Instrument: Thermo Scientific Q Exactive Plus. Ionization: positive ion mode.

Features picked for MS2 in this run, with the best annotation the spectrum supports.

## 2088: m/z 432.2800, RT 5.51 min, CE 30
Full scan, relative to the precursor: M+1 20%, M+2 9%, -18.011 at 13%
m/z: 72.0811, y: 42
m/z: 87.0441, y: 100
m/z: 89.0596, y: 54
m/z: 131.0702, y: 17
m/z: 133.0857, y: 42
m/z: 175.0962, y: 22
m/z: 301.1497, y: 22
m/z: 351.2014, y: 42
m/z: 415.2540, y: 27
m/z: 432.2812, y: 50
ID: Composition C18H42NO10+; not identified further. (p = 0.93).
Assigned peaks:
- m/z 432.2812 precursor
- m/z 415.2540 C18H39O10+ (NH3 lost)
- m/z 351.2014 C16H31O8+ (C2H11NO2 lost)
- m/z 301.1497 C11H25O9+ (C7H17NO lost)
- m/z 175.0962 C8H15O4+
- m/z 133.0857 C6H13O3+
- m/z 131.0702 C6H11O3+
- m/z 89.0596 C4H9O2+
- m/z 87.0441 C4H7O2+

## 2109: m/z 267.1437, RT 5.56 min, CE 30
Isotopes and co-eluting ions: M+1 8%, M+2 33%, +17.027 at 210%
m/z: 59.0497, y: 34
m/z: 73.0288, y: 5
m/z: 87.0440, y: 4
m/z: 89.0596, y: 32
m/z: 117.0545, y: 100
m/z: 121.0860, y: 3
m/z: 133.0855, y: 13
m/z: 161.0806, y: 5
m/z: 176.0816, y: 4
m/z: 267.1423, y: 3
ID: Likely formula C11H22O7 ([M+H]+, ion C11H23O7+). (p = 0.99).
Assigned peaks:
- m/z 267.1423 precursor
- m/z 161.0806 C7H13O4+ (C4H10O3 lost)
- m/z 133.0855 C6H13O3+ (C5H10O4 lost)
- m/z 117.0545 C5H9O3+ (C6H14O4 lost)
- m/z 89.0596 C4H9O2+ (C7H14O5 lost)
- m/z 73.0288 C3H5O2+ (C8H18O5 lost)
- m/z 59.0497 C3H7O+
Structure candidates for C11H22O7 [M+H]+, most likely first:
- COC(=O)COCCOCCOCCOCCO (0.26)
- other (0.74)

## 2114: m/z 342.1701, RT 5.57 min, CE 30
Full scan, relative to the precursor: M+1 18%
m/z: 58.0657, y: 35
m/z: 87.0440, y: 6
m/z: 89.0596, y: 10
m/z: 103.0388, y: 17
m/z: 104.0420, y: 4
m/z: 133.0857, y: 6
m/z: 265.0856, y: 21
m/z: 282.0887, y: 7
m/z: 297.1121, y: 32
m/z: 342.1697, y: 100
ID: Likely formula C20H24NO4 ([M]+, ion C20H24NO4+). (p = 0.94).
Assigned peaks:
- m/z 342.1697 precursor
- m/z 297.1121 C18H17O4+ (C2H7N lost)
- m/z 282.0887 C17H14O4+•
- m/z 265.0856 C17H13O3+ (C3H11NO lost)
- m/z 103.0388 C4H7O3+
- m/z 87.0440 C4H7O2+
- m/z 58.0657 C3H8N+
Structure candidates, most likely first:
- Magnoflorine, COc1cc2c3c(c1[O-])-c1c(ccc(OC)c1O)CC3[N+](C)(C)CC2 as [M+H]+ (0.10)
- COc1cc2c(cc1O)CC1c3c(cc(O)c(OC)c3-2)CC[N+]1(C)C as [M]+ (0.04)
- other (0.86)

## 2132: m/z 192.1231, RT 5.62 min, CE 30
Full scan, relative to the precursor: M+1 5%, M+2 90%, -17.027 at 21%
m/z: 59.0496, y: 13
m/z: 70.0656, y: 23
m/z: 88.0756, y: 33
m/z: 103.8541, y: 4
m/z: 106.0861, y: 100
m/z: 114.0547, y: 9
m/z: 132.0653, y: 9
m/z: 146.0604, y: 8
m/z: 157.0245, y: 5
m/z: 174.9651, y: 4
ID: Likely formula C8H17NO4 ([M+H]+, ion C8H18NO4+). (p = 0.92).
Assigned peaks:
- m/z 132.0653 C5H10NO3+ (C3H8O lost)
- m/z 114.0547 C5H8NO2+ (C3H10O2 lost)
- m/z 106.0861 C4H12NO2+ (C4H6O2 lost)
- m/z 88.0756 C4H10NO+ (C4H8O3 lost)
- m/z 70.0656 C4H8N+ (C4H10O4 lost)
- m/z 59.0496 C3H7O+ (C5H11NO3 lost)

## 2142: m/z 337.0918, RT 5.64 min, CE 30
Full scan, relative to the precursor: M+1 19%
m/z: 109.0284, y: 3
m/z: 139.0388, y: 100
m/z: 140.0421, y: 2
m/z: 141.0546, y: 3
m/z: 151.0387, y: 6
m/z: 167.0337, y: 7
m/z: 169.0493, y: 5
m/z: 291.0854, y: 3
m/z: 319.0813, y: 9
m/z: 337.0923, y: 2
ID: Composition C16H17O8+; not identified further. (p = 0.97).
Assigned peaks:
- m/z 337.0923 precursor
- m/z 319.0813 C16H15O7+ (H2O lost)
- m/z 169.0493 C8H9O4+ (C8H8O4 lost)
- m/z 167.0337 C8H7O4+ (C8H10O4 lost)
- m/z 151.0387 C8H7O3+ (C8H10O5 lost)
- m/z 139.0388 C7H7O3+ (C9H10O5 lost)

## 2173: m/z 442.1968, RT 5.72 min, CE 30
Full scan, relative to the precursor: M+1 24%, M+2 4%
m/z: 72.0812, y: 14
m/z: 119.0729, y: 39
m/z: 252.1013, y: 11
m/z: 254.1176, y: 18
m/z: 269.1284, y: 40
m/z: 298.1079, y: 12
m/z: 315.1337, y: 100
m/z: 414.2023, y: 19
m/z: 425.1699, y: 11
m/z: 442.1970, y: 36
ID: Likely formula C23H27N3O6 ([M+H]+, ion C23H28N3O6+). Likely class: Carboxylic acids and derivatives. (p = 0.98).
Assigned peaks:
- m/z 442.1970 precursor
- m/z 425.1699 C23H25N2O6+ (NH3 lost)
- m/z 414.2023 C22H28N3O5+ (CO lost)
- m/z 315.1337 C17H19N2O4+ (C6H9NO2 lost)
- m/z 298.1079 C17H16NO4+ (C6H12N2O2 lost)
- m/z 269.1284 C16H17N2O2+ (C7H11NO4 lost)
- m/z 254.1176 C16H16NO2+ (C7H12N2O4 lost)
- m/z 252.1013 C16H14NO2+ (C7H14N2O4 lost)
- m/z 119.0729 C8H9N+•
- m/z 72.0812 C4H10N+
Structure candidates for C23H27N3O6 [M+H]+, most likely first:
- CC(C)C1NC(=O)C(N)Cc2ccc(O)c(c2)Oc2ccc(cc2)CC(C(=O)O)NC1=O (in silico) (0.17)
- other (0.83)

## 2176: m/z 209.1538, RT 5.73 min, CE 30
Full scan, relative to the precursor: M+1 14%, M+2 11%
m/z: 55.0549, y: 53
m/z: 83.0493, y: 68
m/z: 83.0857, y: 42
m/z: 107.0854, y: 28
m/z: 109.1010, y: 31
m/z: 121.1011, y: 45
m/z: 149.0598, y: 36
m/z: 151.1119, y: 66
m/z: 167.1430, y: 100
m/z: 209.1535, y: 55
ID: Composition C13H21O2+; not identified further. (p = 1.00).
Assigned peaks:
- m/z 209.1535 precursor
- m/z 167.1430 C11H19O+ (C2H2O lost)
- m/z 151.1119 C10H15O+ (C3H6O lost)
- m/z 121.1011 C9H13+ (C4H8O2 lost)
- m/z 109.1010 C8H13+ (C5H8O2 lost)
- m/z 107.0854 C8H11+ (C5H10O2 lost)
- m/z 83.0857 C6H11+ (C7H10O2 lost)
- m/z 83.0493 C5H7O+ (C8H14O lost)
- m/z 55.0549 C4H7+ (C9H14O2 lost)

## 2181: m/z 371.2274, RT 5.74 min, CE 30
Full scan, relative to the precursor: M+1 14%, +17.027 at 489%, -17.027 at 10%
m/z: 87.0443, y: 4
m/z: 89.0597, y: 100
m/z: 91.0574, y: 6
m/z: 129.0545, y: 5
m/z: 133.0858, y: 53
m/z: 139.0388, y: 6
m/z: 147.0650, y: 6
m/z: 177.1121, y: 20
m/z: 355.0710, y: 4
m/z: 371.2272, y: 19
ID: Composition C16H35O9+; not identified further. Likely class: Organooxygen compounds. (p = 0.99).
Assigned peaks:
- m/z 371.2272 precursor
- m/z 177.1121 C8H17O4+ (C8H18O5 lost)
- m/z 147.0650 C6H11O4+
- m/z 139.0388 C7H7O3+
- m/z 133.0858 C6H13O3+
- m/z 129.0545 C6H9O3+
- m/z 89.0597 C4H9O2+
- m/z 87.0443 C4H7O2+

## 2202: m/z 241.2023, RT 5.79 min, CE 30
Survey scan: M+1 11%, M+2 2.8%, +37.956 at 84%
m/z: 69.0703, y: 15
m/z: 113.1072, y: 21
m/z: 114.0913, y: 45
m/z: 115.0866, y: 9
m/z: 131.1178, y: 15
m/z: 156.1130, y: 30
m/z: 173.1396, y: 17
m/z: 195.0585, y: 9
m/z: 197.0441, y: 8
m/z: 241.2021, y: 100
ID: Likely formula C12H24N4O ([M+H]+, ion C12H25N4O+). Likely class: Carboxylic acids and derivatives. (p = 0.96).
Assigned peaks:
- m/z 241.2021 precursor
- m/z 173.1396 C7H17N4O+ (C5H8 lost)
- m/z 156.1130 C7H14N3O+ (C5H11N lost)
- m/z 131.1178 C6H15N2O+ (C6H10N2 lost)
- m/z 115.0866 C5H11N2O+ (C7H14N2 lost)
- m/z 114.0913 C6H12NO+ (C6H13N3 lost)
- m/z 113.1072 C6H13N2+ (C6H12N2O lost)
- m/z 69.0703 C5H9+ (C7H16N4O lost)
Structure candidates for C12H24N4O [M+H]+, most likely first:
- CC(=O)NCCCCNC(N)=NCC=C(C)C (0.29)
- CC(=O)NCCCCN(CC=C(C)C)C(=N)N (0.24)
- other (0.47)

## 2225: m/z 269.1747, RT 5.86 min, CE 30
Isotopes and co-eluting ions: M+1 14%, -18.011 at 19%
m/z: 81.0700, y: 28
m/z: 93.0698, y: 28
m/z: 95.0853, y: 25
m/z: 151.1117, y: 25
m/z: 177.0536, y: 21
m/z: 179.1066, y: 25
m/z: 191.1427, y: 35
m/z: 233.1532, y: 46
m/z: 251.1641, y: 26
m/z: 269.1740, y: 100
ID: Composition C15H25O4+; not identified further. (p = 1.00).
Assigned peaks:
- m/z 269.1740 precursor
- m/z 251.1641 C15H23O3+ (H2O lost)
- m/z 233.1532 C15H21O2+ (2 H2O lost)
- m/z 191.1427 C13H19O+ (C2H6O3 lost)
- m/z 179.1066 C11H15O2+ (C4H10O2 lost)
- m/z 151.1117 C10H15O+ (C5H10O3 lost)
- m/z 95.0853 C7H11+ (C8H14O4 lost)
- m/z 93.0698 C7H9+ (C8H16O4 lost)
- m/z 81.0700 C6H9+ (C9H16O4 lost)

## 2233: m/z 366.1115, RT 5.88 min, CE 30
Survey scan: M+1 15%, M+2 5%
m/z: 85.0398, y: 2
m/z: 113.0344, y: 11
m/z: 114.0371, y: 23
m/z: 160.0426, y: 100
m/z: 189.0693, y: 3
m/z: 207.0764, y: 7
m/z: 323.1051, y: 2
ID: Likely formula C16H19N3O5S ([M+H]+, ion C16H20N3O5S+). (p = 0.99).
Assigned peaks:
- m/z 207.0764 C10H11N2O3+ (C6H9NO2S lost)
- m/z 160.0426 C6H10NO2S+
- m/z 114.0371 C5H8NS+
- m/z 113.0344 C4H5N2O2+
Structure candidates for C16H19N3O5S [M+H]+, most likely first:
- amoxicillin diketopiperazine, CC1(C)SC(C2NC(=O)C(c3ccc(O)cc3)NC2=O)NC1C(=O)O (0.18)
- other (0.82)

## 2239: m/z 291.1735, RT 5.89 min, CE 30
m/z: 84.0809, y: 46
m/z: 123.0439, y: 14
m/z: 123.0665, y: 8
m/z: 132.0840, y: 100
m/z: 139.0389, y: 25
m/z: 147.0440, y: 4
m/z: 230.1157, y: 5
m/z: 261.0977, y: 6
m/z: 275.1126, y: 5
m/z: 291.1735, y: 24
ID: Likely formula C13H26N2O3S ([M+H]+, ion C13H27N2O3S+). Likely class: Carboxylic acids and derivatives. (p = 0.95).
Assigned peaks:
- m/z 291.1735 precursor
- m/z 147.0440 C9H7O2+ (C4H20N2OS lost)
- m/z 139.0389 C7H7O3+ (C6H20N2S lost)
- m/z 132.0840 C6H14NS+ (C7H13NO3 lost)
- m/z 123.0439 C7H7O2+ (C6H20N2OS lost)
- m/z 84.0809 C5H10N+

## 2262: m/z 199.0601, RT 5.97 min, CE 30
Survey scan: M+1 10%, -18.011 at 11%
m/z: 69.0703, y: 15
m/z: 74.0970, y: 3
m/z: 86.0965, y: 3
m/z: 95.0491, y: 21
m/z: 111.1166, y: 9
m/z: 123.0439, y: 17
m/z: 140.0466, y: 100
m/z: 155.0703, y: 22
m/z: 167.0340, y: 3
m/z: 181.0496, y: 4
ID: Neutral formula C9H10O5 ([M+H]+); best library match Syringic acid, SMILES COc1cc(C(=O)O)cc(OC)c1O. Compound class: Benzenoids > Benzene and substituted derivatives.
Assigned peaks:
- m/z 181.0496 C9H9O4+ (H2O lost)
- m/z 167.0340 C8H7O4+ (CH4O lost)
- m/z 155.0703 C8H11O3+ (CO2 lost)
- m/z 140.0466 C7H8O3+•
- m/z 123.0439 C7H7O2+ (C2H4O3 lost)
- m/z 95.0491 C6H7O+ (C3H4O4 lost)

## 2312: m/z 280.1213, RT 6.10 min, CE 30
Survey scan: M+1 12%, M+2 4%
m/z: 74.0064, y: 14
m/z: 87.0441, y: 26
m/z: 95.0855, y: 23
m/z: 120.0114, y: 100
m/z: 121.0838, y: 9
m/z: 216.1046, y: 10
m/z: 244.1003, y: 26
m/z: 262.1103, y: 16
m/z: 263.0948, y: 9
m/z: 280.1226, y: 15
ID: Likely formula C11H21NO5S ([M+H]+, ion C11H22NO5S+). Likely class: Carboxylic acids and derivatives. (p = 0.96).
Assigned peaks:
- m/z 280.1226 precursor
- m/z 263.0948 C11H19O5S+ (NH3 lost)
- m/z 262.1103 C11H20NO4S+ (H2O lost)
- m/z 244.1003 C11H18NO3S+ (2 H2O lost)
- m/z 216.1046 C10H18NO2S+ (CH2O2 + H2O lost)
- m/z 120.0114 C3H6NO2S+ (C8H16O3 lost)
- m/z 95.0855 C7H11+ (C4H11NO5S lost)
- m/z 87.0441 C4H7O2+ (C7H15NO3S lost)
- m/z 74.0064 C2H4NS+
Structure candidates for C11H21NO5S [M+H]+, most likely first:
- CCCCCC(O)C(SCC(N)C(=O)O)C(=O)O (in silico) (0.15)
- other (0.85)

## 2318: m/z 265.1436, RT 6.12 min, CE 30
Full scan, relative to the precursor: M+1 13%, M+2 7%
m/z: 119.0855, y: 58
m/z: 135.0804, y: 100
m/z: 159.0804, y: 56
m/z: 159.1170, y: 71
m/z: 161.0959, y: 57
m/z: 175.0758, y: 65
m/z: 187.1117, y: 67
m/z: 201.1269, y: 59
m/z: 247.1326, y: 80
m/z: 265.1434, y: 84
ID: Likely formula C15H20O4 ([M+H]+, ion C15H21O4+). (p = 0.97).
Assigned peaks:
- m/z 265.1434 precursor
- m/z 247.1326 C15H19O3+ (H2O lost)
- m/z 201.1269 C14H17O+ (CH2O2 + H2O lost)
- m/z 187.1117 C13H15O+ (C2H6O3 lost)
- m/z 175.0758 C11H11O2+ (C4H10O2 lost)
- m/z 161.0959 C11H13O+ (C4H8O3 lost)
- m/z 159.1170 C12H15+ (C3H6O4 lost)
- m/z 159.0804 C11H11O+ (C4H10O3 lost)
- m/z 135.0804 C9H11O+ (C6H10O3 lost)
- m/z 119.0855 C9H11+ (C6H10O4 lost)

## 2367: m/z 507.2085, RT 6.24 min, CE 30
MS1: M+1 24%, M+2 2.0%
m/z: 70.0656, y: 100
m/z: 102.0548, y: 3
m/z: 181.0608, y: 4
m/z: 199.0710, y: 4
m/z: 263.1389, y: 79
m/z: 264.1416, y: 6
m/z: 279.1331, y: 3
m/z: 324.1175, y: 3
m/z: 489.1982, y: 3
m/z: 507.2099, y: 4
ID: Composition C23H31N4O9+; not identified further. Likely class: Polypeptides. (p = 0.99).
Assigned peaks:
- m/z 507.2099 precursor
- m/z 263.1389 C14H19N2O3+
- m/z 199.0710 C8H11N2O4+
- m/z 181.0608 C8H9N2O3+
- m/z 70.0656 C4H8N+

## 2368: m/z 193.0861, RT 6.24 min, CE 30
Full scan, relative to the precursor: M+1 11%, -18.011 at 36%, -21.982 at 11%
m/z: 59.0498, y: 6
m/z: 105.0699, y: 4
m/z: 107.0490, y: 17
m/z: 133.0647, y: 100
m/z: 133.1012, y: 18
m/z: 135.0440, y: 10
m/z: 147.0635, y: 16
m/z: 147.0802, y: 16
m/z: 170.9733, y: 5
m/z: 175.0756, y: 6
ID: Composition C11H13O3+; not identified further. (p = 1.00).
Assigned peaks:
- m/z 175.0756 C11H11O2+ (H2O lost)
- m/z 147.0802 C10H11O+ (CH2O2 lost)
- m/z 135.0440 C8H7O2+ (C3H6O lost)
- m/z 133.0647 C9H9O+ (C2H4O2 lost)
- m/z 107.0490 C7H7O+ (C4H6O2 lost)
- m/z 105.0699 C8H9+ (C3H4O3 lost)
- m/z 59.0498 C3H7O+ (C8H6O2 lost)

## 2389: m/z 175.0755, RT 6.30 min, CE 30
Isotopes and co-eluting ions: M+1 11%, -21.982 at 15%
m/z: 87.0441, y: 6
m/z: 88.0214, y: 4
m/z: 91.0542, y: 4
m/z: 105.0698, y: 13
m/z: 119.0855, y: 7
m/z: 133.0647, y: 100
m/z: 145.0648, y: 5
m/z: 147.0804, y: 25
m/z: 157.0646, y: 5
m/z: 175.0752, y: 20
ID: Composition C11H11O2+; not identified further. May be an in-source fragment. (p = 1.00).
Assigned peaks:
- m/z 175.0752 precursor
- m/z 157.0646 C11H9O+ (H2O lost)
- m/z 147.0804 C10H11O+ (CO lost)
- m/z 145.0648 C10H9O+ (CH2O lost)
- m/z 133.0647 C9H9O+ (C2H2O lost)
- m/z 119.0855 C9H11+ (C2O2 lost)
- m/z 105.0698 C8H9+ (C3H2O2 lost)
- m/z 91.0542 C7H7+ (C4H4O2 lost)
- m/z 87.0441 C4H7O2+ (C7H4 lost)

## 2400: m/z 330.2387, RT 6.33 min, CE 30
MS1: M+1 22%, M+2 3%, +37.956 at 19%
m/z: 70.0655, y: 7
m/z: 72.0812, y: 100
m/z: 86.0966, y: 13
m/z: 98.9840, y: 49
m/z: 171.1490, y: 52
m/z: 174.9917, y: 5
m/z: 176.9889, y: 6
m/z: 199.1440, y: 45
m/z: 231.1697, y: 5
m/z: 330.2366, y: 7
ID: Likely formula C16H31N3O4 ([M+H]+, ion C16H32N3O4+). (p = 0.97).
Assigned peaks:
- m/z 330.2366 precursor
- m/z 231.1697 C11H23N2O3+ (C5H9NO lost)
- m/z 199.1440 C10H19N2O2+ (C6H13NO2 lost)
- m/z 171.1490 C9H19N2O+ (C7H13NO3 lost)
- m/z 86.0966 C5H12N+
- m/z 72.0812 C4H10N+
- m/z 70.0655 C4H8N+
Structure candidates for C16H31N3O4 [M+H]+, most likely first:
- Val-Val-Ile, CCC(C)C(NC(=O)C(NC(=O)C(N)C(C)C)C(C)C)C(=O)O (0.06)
- Val-Val-Leu, CC(C)CC(NC(=O)C(NC(=O)C(N)C(C)C)C(C)C)C(=O)O (0.04)
- other (0.90)

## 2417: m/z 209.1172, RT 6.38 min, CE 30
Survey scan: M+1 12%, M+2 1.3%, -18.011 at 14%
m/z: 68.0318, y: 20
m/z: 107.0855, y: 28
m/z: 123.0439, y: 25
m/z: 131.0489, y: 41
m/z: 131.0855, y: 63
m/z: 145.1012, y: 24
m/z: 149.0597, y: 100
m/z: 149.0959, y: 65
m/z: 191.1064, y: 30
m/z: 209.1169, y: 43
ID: The ion is best explained as C12H17O3+.
Assigned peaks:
- m/z 209.1169 precursor
- m/z 191.1064 C12H15O2+ (H2O lost)
- m/z 149.0959 C10H13O+ (C2H4O2 lost)
- m/z 149.0597 C9H9O2+ (C3H8O lost)
- m/z 145.1012 C11H13+ (CH2O2 + H2O lost)
- m/z 131.0855 C10H11+ (C2H6O3 lost)
- m/z 131.0489 C9H7O+ (C3H10O2 lost)
- m/z 123.0439 C7H7O2+ (C5H10O lost)
- m/z 107.0855 C8H11+ (C4H6O3 lost)
